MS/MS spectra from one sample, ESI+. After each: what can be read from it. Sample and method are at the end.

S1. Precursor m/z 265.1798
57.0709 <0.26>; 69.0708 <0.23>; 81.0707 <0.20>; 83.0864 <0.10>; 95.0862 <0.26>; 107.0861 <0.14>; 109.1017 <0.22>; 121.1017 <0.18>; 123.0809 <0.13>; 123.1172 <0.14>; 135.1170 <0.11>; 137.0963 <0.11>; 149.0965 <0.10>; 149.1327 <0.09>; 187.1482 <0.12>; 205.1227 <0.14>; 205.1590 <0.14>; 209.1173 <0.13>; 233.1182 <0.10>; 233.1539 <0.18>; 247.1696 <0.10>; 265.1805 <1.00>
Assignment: Composition C16H25O3+; not identified further. Estimated probability 1.00. tR 11.1 min.
Fragment ions: 265.1805: C16H25O3+ (precursor); 247.1696: C16H23O2+ loss of H2O; 233.1539: C15H21O2+ loss of CH4O; 209.1173: C12H17O3+ loss of C4H8; 205.1590: C14H21O+ loss of C2H4O2; 205.1227: C13H17O2+ loss of C3H8O; 187.1482: C14H19+ loss of C2H6O3; 149.1327: C11H17+; 149.0965: C10H13O+; 137.0963: C9H13O+; 135.1170: C10H15+; 123.1172: C9H15+; 109.1017: C8H13+; 107.0861: C8H11+; 95.0862: C7H11+; 83.0864: C6H11+; 81.0707: C6H9+; 69.0708: C5H9+; 57.0709: C4H9+

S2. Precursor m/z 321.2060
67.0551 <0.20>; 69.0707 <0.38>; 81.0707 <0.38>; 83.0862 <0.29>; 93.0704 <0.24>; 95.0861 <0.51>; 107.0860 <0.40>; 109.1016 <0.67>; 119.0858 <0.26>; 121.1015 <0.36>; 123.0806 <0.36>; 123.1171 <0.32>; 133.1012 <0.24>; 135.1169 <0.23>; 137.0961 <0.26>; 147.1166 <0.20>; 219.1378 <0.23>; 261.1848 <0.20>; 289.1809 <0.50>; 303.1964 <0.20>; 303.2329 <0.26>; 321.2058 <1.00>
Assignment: Composition C19H29O4+; not identified further. Estimated probability 1.00. tR 10.9 min.
Fragment ions: 321.2058: C19H29O4+ (precursor); 303.1964: C19H27O3+ loss of H2O; 289.1809: C18H25O3+ loss of CH4O; 219.1378: C14H19O2+; 147.1166: C11H15+; 137.0961: C9H13O+; 135.1169: C10H15+; 123.1171: C9H15+; 119.0858: C9H11+; 109.1016: C8H13+; 107.0860: C8H11+; 95.0861: C7H11+; 93.0704: C7H9+; 83.0862: C6H11+; 81.0707: C6H9+; 69.0707: C5H9+; 67.0551: C5H7+

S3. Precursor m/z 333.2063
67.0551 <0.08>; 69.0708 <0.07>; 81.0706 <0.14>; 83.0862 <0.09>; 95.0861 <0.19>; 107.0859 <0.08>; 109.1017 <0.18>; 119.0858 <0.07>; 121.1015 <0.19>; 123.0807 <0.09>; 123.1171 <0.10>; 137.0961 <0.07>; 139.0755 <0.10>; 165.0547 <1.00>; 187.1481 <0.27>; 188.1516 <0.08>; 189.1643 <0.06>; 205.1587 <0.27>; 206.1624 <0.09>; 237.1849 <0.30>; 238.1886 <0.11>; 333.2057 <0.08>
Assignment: Composition C20H29O4+; not identified further. Estimated probability 1.00. tR 11.1 min.
Fragment ions: 333.2057: C20H29O4+ (precursor); 237.1849: C15H25O2+ loss of C5H4O2; 205.1587: C14H21O+; 189.1643: C14H21+; 187.1481: C14H19+; 165.0547: C9H9O3+; 139.0755: C8H11O2+; 137.0961: C9H13O+; 123.1171: C9H15+; 119.0858: C9H11+; 109.1017: C8H13+; 107.0859: C8H11+; 95.0861: C7H11+; 83.0862: C6H11+; 81.0706: C6H9+; 69.0708: C5H9+; 67.0551: C5H7+

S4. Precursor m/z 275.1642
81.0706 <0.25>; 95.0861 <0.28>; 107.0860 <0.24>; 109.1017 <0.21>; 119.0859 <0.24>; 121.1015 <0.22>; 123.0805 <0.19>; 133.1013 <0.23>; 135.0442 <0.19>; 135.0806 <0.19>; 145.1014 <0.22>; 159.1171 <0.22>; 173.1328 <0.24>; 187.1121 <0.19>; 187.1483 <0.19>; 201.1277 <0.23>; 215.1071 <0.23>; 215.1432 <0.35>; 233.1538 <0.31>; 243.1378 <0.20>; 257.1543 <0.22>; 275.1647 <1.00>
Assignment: Composition C17H23O3+; not identified further. Estimated probability 1.00. tR 11.0 min.
Fragment ions: 275.1647: C17H23O3+ (precursor); 257.1543: C17H21O2+ loss of H2O; 243.1378: C16H19O2+ loss of CH4O; 233.1538: C15H21O2+ loss of C2H2O; 215.1432: C15H19O+ loss of C2H4O2; 215.1071: C14H15O2+ loss of C3H8O; 201.1277: C14H17O+ loss of C3H6O2; 187.1483: C14H19+ loss of C3H4O3; 187.1121: C13H15O+ loss of C4H8O2; 173.1328: C13H17+; 159.1171: C12H15+; 145.1014: C11H13+; 135.0806: C9H11O+; 135.0442: C8H7O2+; 119.0859: C9H11+; 109.1017: C8H13+; 107.0860: C8H11+; 95.0861: C7H11+; 81.0706: C6H9+

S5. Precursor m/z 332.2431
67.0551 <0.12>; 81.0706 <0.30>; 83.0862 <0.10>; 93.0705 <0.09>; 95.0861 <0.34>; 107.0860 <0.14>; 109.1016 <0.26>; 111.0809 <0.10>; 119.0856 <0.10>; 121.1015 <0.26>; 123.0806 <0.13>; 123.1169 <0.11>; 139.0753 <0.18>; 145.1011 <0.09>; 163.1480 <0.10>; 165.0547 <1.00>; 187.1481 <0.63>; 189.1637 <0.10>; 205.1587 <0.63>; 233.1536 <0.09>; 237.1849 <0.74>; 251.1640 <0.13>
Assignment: Ion C17H34NO5+, likely [M+NH4]+ of C17H30O5; structure open. Estimated probability 0.96. tR 11.1 min.
Fragment ions: 237.1849: C15H25O2+ loss of C2H9NO3; 233.1536: C15H21O2+ loss of C2H13NO3; 205.1587: C14H21O+; 189.1637: C14H21+; 187.1481: C14H19+; 165.0547: C9H9O3+; 163.1480: C12H19+; 145.1011: C11H13+; 139.0753: C8H11O2+; 123.1169: C9H15+; 119.0856: C9H11+; 111.0809: C7H11O+; 109.1016: C8H13+; 107.0860: C8H11+; 95.0861: C7H11+; 93.0705: C7H9+; 83.0862: C6H11+; 81.0706: C6H9+; 67.0551: C5H7+

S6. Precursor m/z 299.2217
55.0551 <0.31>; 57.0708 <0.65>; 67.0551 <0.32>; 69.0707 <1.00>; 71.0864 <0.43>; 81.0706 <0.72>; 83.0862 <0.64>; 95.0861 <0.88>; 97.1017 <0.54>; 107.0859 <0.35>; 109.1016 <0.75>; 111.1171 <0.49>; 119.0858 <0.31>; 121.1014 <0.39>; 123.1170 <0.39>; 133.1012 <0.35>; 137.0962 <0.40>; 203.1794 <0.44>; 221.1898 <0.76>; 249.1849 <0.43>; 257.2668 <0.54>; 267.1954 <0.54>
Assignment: Ion C17H31O4+, likely [M+H]+ of C17H30O4; structure open. Estimated probability 0.95. tR 11.1 min.
Fragment ions: 267.1954: C16H27O3+ loss of CH4O; 249.1849: C16H25O2+ loss of CH6O2; 221.1898: C15H25O+ loss of C2H6O3; 203.1794: C15H23+ loss of C2H8O4; 137.0962: C9H13O+; 123.1170: C9H15+; 119.0858: C9H11+; 111.1171: C8H15+; 109.1016: C8H13+; 107.0859: C8H11+; 97.1017: C7H13+; 95.0861: C7H11+; 83.0862: C6H11+; 81.0706: C6H9+; 71.0864: C5H11+; 69.0707: C5H9+; 67.0551: C5H7+; 57.0708: C4H9+; 55.0551: C4H7+

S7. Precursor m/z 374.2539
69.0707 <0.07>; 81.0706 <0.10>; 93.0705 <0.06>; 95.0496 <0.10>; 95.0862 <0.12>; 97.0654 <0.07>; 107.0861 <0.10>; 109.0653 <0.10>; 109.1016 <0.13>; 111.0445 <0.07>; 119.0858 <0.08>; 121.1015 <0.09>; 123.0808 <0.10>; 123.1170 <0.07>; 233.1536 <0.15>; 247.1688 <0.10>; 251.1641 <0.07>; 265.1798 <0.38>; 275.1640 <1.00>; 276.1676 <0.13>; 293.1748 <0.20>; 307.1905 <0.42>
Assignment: Ion C19H36NO6+, likely [M+NH4]+ of C19H32O6; structure open. Estimated probability 0.99. tR 11.0 min.
Fragment ions: 307.1905: C18H27O4+ loss of CH9NO2; 293.1748: C17H25O4+ loss of C2H11NO2; 275.1640: C17H23O3+ loss of C2H13NO3; 265.1798: C16H25O3+; 123.1170: C9H15+; 119.0858: C9H11+; 111.0445: C6H7O2+; 109.1016: C8H13+; 109.0653: C7H9O+; 107.0861: C8H11+; 97.0654: C6H9O+; 95.0862: C7H11+; 95.0496: C6H7O+; 93.0705: C7H9+; 81.0706: C6H9+; 69.0707: C5H9+

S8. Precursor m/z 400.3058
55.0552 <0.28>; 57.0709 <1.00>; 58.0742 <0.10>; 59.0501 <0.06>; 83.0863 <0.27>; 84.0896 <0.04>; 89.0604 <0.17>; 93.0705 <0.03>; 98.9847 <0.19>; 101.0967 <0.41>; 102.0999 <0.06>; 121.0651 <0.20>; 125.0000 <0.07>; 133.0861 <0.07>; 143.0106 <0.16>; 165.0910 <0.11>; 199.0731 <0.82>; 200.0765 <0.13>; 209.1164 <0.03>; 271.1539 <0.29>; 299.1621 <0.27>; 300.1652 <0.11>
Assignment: Ion C22H42NO5+, likely [M+NH4]+ of C22H38O5; structure open. Estimated probability 0.98. tR 11.0 min.
Fragment ions: 271.1539: C14H23O5+; 165.0910: C10H13O2+; 121.0651: C8H9O+; 101.0967: C6H13O+; 83.0863: C6H11+; 59.0501: C3H7O+; 57.0709: C4H9+; 55.0552: C4H7+
Chance of each structure for C22H38O5 [M+NH4]+: Triton X-45(n=4), CC(C)(C)CC(C)(C)c1ccc(OCCOCCOCCOCCO)cc1 0.44; other 0.56

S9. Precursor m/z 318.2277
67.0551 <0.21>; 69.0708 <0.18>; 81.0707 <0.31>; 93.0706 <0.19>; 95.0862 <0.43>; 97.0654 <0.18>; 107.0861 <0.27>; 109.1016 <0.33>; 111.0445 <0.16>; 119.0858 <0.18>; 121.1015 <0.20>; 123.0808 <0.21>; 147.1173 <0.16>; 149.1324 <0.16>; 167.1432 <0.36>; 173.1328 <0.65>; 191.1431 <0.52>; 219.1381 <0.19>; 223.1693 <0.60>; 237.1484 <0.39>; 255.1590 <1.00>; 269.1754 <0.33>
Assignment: Ion C16H32NO5+, likely [M+NH4]+ of C16H28O5; structure open. Estimated probability 0.94. tR 10.9 min.
Fragment ions: 269.1754: C15H25O4+ loss of CH7NO; 255.1590: C14H23O4+ loss of C2H9NO; 237.1484: C14H21O3+ loss of C2H11NO2; 223.1693: C14H23O2+ loss of C2H9NO3; 219.1381: C14H19O2+ loss of C2H13NO3; 191.1431: C13H19O+; 173.1328: C13H17+; 167.1432: C11H19O+; 149.1324: C11H17+; 147.1173: C11H15+; 119.0858: C9H11+; 111.0445: C6H7O2+; 109.1016: C8H13+; 107.0861: C8H11+; 97.0654: C6H9O+; 95.0862: C7H11+; 93.0706: C7H9+; 81.0707: C6H9+; 69.0708: C5H9+; 67.0551: C5H7+

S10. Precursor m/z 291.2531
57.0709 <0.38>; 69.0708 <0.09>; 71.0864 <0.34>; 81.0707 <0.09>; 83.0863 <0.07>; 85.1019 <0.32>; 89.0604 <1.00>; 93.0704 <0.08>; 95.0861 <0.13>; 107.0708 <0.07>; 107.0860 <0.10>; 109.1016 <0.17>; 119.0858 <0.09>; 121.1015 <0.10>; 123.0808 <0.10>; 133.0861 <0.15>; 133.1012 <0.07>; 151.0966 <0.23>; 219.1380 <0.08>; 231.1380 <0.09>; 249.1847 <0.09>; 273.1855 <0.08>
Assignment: Ion C16H35O4+, likely [M+H]+ of C16H34O4; structure open. Class: Organooxygen compounds. Estimated probability 0.97. tR 10.9 min.
Fragment ions: 151.0966: C6H15O4+; 119.0858: C9H11+; 109.1016: C8H13+; 107.0860: C8H11+; 107.0708: C4H11O3+; 95.0861: C7H11+; 93.0704: C7H9+; 85.1019: C6H13+; 83.0863: C6H11+; 81.0707: C6H9+; 71.0864: C5H11+; 69.0708: C5H9+; 57.0709: C4H9+
Chance of each structure for C16H34O4 [M+H]+: 2-[2-(2-decoxyethoxy)ethoxy]ethanol, CCCCCCCCCCOCCOCCOCCO 0.43; other 0.57

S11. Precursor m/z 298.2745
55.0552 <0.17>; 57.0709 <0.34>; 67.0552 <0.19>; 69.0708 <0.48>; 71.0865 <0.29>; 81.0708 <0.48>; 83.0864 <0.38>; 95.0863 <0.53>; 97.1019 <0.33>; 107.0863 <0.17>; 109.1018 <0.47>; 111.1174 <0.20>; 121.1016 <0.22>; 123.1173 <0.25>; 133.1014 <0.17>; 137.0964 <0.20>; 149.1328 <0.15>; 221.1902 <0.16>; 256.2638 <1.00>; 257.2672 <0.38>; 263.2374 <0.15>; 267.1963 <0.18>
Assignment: Composition C18H36NO2+; not identified further. Estimated probability 1.00. tR 11.1 min.
Fragment ions: 263.2374: C18H31O+ loss of H2O + NH3; 256.2638: C16H34NO+ loss of C2H2O; 221.1902: C15H25O+ loss of C3H11NO; 149.1328: C11H17+; 137.0964: C9H13O+; 123.1173: C9H15+; 111.1174: C8H15+; 109.1018: C8H13+; 107.0863: C8H11+; 97.1019: C7H13+; 95.0863: C7H11+; 83.0864: C6H11+; 81.0708: C6H9+; 71.0865: C5H11+; 69.0708: C5H9+; 67.0552: C5H7+; 57.0709: C4H9+; 55.0552: C4H7+

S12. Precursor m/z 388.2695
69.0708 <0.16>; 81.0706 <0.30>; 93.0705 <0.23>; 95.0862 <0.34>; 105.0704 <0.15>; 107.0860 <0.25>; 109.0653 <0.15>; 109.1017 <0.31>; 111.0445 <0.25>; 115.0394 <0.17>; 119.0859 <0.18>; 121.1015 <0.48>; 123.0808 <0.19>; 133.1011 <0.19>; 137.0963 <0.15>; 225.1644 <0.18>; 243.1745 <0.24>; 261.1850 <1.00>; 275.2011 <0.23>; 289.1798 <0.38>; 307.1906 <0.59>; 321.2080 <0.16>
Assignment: Ion C20H38NO6+, likely [M+NH4]+ of C20H34O6; structure open. Estimated probability 0.94. tR 10.9 min.
Fragment ions: 321.2080: C19H29O4+ loss of CH9NO2; 307.1906: C18H27O4+ loss of C2H11NO2; 289.1798: C18H25O3+ loss of C2H13NO3; 275.2011: C18H27O2+; 261.1850: C17H25O2+; 243.1745: C17H23O+; 225.1644: C17H21+; 137.0963: C9H13O+; 119.0859: C9H11+; 115.0394: C5H7O3+; 111.0445: C6H7O2+; 109.1017: C8H13+; 109.0653: C7H9O+; 107.0860: C8H11+; 105.0704: C8H9+; 95.0862: C7H11+; 93.0705: C7H9+; 81.0706: C6H9+; 69.0708: C5H9+

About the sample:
Listed for the study as a whole: Synechococcus, environmental samples
Acquired on: Q Exactive
Method: Neg mode, MS1
Material: marine DOM
Title: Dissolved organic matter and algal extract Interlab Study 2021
Tags: Marine water, Phytoplankton
MassIVE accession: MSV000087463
